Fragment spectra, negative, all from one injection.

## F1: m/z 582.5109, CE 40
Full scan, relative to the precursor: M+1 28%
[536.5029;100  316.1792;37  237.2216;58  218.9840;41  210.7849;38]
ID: The ion is C35H68NO5-. Class: Sphingolipids. (p = 0.92). Eluted at 9.3 min.

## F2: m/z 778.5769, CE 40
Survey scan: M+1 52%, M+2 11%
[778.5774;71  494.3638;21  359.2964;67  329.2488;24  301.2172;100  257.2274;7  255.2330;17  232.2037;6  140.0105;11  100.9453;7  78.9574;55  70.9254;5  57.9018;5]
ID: Likely formula C45H82NO7P ([M-H]-, ion C45H81NO7P-). Class: Glycerophospholipids. (p = 0.96). Eluted at 13.1 min.

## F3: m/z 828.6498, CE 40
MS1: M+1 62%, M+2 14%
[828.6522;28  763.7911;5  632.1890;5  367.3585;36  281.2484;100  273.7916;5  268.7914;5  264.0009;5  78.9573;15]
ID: Peaks explained: 367.3585 C24H47O2-, 281.2484 C18H33O2-. Likely formula C47H92NO8P ([M-H]-, ion C47H91NO8P-). Class: Glycerophospholipids. (p = 0.97). Eluted at 14.8 min.

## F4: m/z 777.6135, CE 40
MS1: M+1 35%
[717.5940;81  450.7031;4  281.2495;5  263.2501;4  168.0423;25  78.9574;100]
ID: Level 3: SM 36:0;O2 | C41H85N2O6P | [M+HCOO]-. Eluted at 9.6 min.

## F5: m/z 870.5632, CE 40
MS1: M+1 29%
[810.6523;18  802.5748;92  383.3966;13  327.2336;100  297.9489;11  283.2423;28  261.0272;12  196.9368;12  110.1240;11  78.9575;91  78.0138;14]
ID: Lipid PE O-42:7 (C47H82NO7P, [M-H+HCOONa]-); chains and positions are not fixed. Another ion of the same compound would help confirm this. (p = 0.90). Eluted at 13.3 min.

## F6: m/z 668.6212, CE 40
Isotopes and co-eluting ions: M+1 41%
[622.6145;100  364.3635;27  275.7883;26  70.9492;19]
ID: The ion is C41H82NO5-. Class: Sphingolipids. (p = 0.96). Eluted at 14.5 min.

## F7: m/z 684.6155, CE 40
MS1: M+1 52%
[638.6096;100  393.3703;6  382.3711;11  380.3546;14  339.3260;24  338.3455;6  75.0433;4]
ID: The ion is C41H82NO6-. Class: Sphingolipids. (p = 1.00). Eluted at 14.0 min.

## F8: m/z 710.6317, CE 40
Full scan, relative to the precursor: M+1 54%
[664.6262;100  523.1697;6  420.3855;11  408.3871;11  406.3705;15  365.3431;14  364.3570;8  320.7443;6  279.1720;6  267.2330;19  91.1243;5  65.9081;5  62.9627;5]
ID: The ion is C43H84NO6-. Class: Sphingolipids. (p = 1.00). Eluted at 13.9 min.

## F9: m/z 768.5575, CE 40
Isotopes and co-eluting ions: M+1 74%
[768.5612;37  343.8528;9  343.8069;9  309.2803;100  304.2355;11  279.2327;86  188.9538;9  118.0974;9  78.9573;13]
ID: Likely formula C43H80NO8P ([M-H]-, ion C43H79NO8P-). Class: Glycerophospholipids. (p = 0.97). Eluted at 10.7 min.

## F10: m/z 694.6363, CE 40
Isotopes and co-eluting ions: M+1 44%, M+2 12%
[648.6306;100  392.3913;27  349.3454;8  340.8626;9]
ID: The ion is C43H84NO5-. Class: Sphingolipids. (p = 0.99). Eluted at 14.7 min.

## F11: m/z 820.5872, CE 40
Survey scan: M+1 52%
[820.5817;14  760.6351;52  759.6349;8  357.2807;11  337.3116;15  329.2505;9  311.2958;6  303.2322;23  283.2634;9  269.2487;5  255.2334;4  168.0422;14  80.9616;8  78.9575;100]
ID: [M-H]- of PE 42:5, C47H84NO8P (rule-based lipid annotation). Eluted at 13.1 min.

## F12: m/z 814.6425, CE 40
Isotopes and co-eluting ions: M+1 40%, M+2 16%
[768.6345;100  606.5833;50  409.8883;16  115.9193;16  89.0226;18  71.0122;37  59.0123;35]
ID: Assigned ions: 768.6345 C45H86NO8-, 606.5833 C39H76NO3-. The ion is C46H88NO10-. (p = 0.95). Eluted at 13.4 min.

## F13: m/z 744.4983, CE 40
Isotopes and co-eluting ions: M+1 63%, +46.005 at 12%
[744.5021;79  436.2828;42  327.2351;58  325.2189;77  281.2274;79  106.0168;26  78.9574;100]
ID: Not annotated. Eluted at 6.6 min.

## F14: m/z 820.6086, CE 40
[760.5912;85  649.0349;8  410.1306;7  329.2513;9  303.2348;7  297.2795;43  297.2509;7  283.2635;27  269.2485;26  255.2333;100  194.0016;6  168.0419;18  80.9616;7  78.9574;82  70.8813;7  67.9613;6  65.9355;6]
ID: Likely formula C43H86NO8P ([M+HCOO]-, ion C44H87NO10P-). Class: Glycerophospholipids. (p = 0.96). Eluted at 13.2 min.

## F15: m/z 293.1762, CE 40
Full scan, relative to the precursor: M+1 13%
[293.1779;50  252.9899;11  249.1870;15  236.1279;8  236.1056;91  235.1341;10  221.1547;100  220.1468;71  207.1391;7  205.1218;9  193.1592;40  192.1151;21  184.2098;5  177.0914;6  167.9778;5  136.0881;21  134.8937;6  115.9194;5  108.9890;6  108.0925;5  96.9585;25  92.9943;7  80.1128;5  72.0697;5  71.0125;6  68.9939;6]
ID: Fragment formulas: 235.1341 C14H19O3-, 221.1547 C14H21O2-, 207.1391 C13H19O2-, 193.1592 C13H21O-. Level 4: C17H25O4-. Eluted at 16.6 min.

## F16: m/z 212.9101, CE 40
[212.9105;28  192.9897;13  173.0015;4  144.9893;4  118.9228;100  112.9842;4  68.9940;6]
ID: Unassigned. Eluted at 11.3 min.

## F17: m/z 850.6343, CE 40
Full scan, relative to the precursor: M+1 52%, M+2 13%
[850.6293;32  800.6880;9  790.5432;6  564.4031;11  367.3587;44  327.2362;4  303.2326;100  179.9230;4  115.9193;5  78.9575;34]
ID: Fragments: 367.3587 C24H47O2-, 303.2326 C20H31O2-. Likely formula C49H90NO8P ([M-H]-, ion C49H89NO8P-). Class: Glycerophospholipids. (p = 0.97). Eluted at 14.3 min.

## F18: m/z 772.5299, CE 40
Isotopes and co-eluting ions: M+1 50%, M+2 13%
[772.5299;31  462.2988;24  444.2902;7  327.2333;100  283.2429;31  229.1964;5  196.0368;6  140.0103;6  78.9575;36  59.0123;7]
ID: The ion is C45H75NO7P-. Class: Glycerophospholipids. (p = 1.00). Eluted at 8.2 min.

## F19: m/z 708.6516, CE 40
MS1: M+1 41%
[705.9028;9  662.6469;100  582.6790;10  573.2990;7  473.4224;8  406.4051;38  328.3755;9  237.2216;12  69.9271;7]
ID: Main product ions: 662.6469 C43H84NO3-, 406.4051 C27H52NO-, 237.2216 C16H29O-. The ion is C44H86NO5-. Class: Sphingolipids. (p = 1.00). Eluted at 15.1 min.

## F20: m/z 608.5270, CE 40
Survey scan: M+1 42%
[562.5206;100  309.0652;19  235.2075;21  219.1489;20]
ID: The ion is C37H70NO5-. Class: Sphingolipids. (p = 0.91). Eluted at 9.5 min.

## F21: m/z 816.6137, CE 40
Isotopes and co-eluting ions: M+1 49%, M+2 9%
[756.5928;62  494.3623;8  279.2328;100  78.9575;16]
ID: Peaks explained: 494.3623 C25H53NO6P-, 279.2328 C18H31O2-. Likely formula C44H86NO7P ([M+HCOO]-, ion C45H87NO9P-). Class: Glycerophospholipids. (p = 0.96). Eluted at 11.9 min.

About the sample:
Species: Mus musculus
Instrument: Thermo Q Exactive Plus Orbitrap
Method: negative ion mode, reversed phase C18
Treatment: sham surgery (control)
Time: 3 days post-surgery
Genotype: Fgf21 floxed control (wild type)
Material: heart
Sample metadata: sample source: Heart
Dataset: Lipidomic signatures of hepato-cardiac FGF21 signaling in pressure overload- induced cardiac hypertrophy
